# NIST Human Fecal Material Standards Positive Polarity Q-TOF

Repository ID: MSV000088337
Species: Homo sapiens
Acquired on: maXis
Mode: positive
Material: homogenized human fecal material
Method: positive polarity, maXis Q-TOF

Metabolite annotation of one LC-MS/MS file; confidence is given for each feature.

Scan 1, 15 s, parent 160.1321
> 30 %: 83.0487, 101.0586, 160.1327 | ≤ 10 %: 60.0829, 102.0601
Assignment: Composition C8H18NO2+; not identified further. Confidence 1.00.
Peak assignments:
- m/z 83.0487 C5H7O+
- m/z 101.0586 C5H9O2+
- m/z 160.1327 precursor

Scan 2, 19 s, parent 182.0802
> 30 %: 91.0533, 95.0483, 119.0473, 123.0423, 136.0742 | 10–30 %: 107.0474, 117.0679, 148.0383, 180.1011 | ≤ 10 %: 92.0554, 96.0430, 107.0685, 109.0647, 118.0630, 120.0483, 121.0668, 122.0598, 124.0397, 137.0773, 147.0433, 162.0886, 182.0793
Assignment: Formula C9H11NO3, ion [M+H]+. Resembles Tyrosine (NC(Cc1ccc(O)cc1)C(=O)O) but not peak for peak; possibly an isomer. The isomer 3-Hydroxyphenylalanine (NC(Cc1cccc(O)c1)C(=O)O) fits about as well. Class: Organic acids and derivatives / Carboxylic acids and derivatives.
Peak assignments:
- m/z 91.0533 C7H7+
- m/z 95.0483 C6H7O+
- m/z 107.0474 C7H7O+
- m/z 109.0647 C7H9O+
- m/z 118.0630 C8H8N+
- m/z 119.0473 C8H7O+
- m/z 123.0423 C7H7O2+
- m/z 136.0742 C8H10NO+
- m/z 147.0433 C9H7O2+
- m/z 182.0793 precursor

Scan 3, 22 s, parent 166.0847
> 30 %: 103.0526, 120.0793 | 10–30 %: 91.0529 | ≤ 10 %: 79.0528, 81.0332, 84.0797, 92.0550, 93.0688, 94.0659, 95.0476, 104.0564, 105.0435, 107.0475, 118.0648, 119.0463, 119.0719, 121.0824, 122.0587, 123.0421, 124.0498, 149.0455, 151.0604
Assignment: Putatively Phenylalanine (C9H11NO2, [M+H]+): NC(Cc1ccccc1)C(=O)O.
Peak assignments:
- m/z 79.0528 C6H7+ (piece *c1ccccc1)
- m/z 91.0529 C7H7+ benzyl/tropylium
- m/z 93.0688 C7H9+ (piece *Cc1ccccc1)
- m/z 95.0476 C6H7O+
- m/z 103.0526 C8H7+
- m/z 107.0475 C7H7O+
- m/z 118.0648 C8H8N+

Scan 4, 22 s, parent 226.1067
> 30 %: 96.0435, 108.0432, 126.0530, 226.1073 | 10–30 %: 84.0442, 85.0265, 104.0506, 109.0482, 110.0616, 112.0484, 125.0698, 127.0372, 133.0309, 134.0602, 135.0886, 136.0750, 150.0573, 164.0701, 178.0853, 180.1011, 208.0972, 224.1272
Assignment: Likely formula C11H15NO4 ([M+H]+, ion C11H16NO4+). Confidence 0.79.
Peak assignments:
- m/z 84.0442 C4H6NO+
- m/z 85.0265 C4H5O2+
- m/z 96.0435 C5H6NO+
- m/z 108.0432 C6H6NO+
- m/z 126.0530 C6H8NO2+
- m/z 127.0372 C6H7O3+
- m/z 136.0750 C8H10NO+
- m/z 164.0701 C9H10NO2+
- m/z 178.0853 C10H12NO2+
- m/z 180.1011 C10H14NO2+
- m/z 226.1073 precursor

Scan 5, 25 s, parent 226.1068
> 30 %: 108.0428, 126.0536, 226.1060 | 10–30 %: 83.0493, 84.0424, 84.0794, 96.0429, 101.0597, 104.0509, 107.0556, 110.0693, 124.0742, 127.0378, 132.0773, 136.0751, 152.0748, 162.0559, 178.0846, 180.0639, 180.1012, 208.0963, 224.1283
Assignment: Likely formula C11H15NO4 ([M+H]+, ion C11H16NO4+). Confidence 0.82.
Peak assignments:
- m/z 83.0493 C5H7O+
- m/z 84.0794 C5H10N+
- m/z 96.0429 C5H6NO+
- m/z 101.0597 C5H9O2+
- m/z 108.0428 C6H6NO+
- m/z 124.0742 C7H10NO+
- m/z 126.0536 C6H8NO2+
- m/z 127.0378 C6H7O3+
- m/z 136.0751 C8H10NO+
- m/z 178.0846 C10H12NO2+
- m/z 180.0639 C9H10NO3+
- m/z 180.1012 C10H14NO2+
- m/z 208.0963 C11H14NO3+
- m/z 226.1060 precursor

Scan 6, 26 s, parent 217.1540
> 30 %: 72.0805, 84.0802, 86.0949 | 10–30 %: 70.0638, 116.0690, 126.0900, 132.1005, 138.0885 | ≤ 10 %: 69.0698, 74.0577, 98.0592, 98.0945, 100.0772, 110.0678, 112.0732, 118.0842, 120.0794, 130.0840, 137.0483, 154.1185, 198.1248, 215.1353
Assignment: Likely formula C10H20N2O3 ([M+H]+, ion C10H21N2O3+). Class: Carboxylic acids and derivatives. Confidence 0.93.
Peak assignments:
- m/z 69.0698 C5H9+
- m/z 70.0638 C4H8N+
- m/z 72.0805 C4H10N+
- m/z 84.0802 C5H10N+
- m/z 86.0949 C5H12N+
- m/z 98.0592 C5H8NO+
- m/z 98.0945 C6H12N+
- m/z 116.0690 C5H10NO2+
- m/z 118.0842 C5H12NO2+
- m/z 126.0900 C7H12NO+
- m/z 130.0840 C6H12NO2+
- m/z 132.1005 C6H14NO2+

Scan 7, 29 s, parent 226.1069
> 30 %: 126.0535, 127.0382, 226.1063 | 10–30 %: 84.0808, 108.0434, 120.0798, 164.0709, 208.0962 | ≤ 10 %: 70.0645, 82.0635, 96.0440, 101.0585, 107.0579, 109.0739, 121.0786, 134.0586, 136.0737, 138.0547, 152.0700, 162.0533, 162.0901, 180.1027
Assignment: Likely formula C11H15NO4 ([M+H]+, ion C11H16NO4+). Confidence 0.76.
Peak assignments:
- m/z 70.0645 C4H8N+
- m/z 82.0635 C5H8N+
- m/z 84.0808 C5H10N+
- m/z 96.0440 C5H6NO+
- m/z 101.0585 C5H9O2+
- m/z 108.0434 C6H6NO+
- m/z 126.0535 C6H8NO2+
- m/z 127.0382 C6H7O3+
- m/z 134.0586 C8H8NO+
- m/z 136.0737 C8H10NO+
- m/z 138.0547 C7H8NO2+
- m/z 152.0700 C8H10NO2+
- m/z 162.0533 C9H8NO2+
- m/z 162.0901 C10H12NO+
- m/z 208.0962 C11H14NO3+
- m/z 226.1063 precursor

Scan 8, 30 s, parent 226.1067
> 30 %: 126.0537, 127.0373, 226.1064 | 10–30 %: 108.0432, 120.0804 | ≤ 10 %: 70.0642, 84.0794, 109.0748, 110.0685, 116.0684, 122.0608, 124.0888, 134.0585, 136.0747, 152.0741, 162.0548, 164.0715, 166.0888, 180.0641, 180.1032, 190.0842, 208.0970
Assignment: Composition C11H16NO4+; not identified further. Confidence 0.99.
Peak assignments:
- m/z 70.0642 C4H8N+
- m/z 84.0794 C5H10N+
- m/z 108.0432 C6H6NO+
- m/z 126.0537 C6H8NO2+
- m/z 127.0373 C6H7O3+
- m/z 134.0585 C8H8NO+
- m/z 136.0747 C8H10NO+
- m/z 180.0641 C9H10NO3+
- m/z 190.0842 C11H12NO2+
- m/z 226.1064 precursor
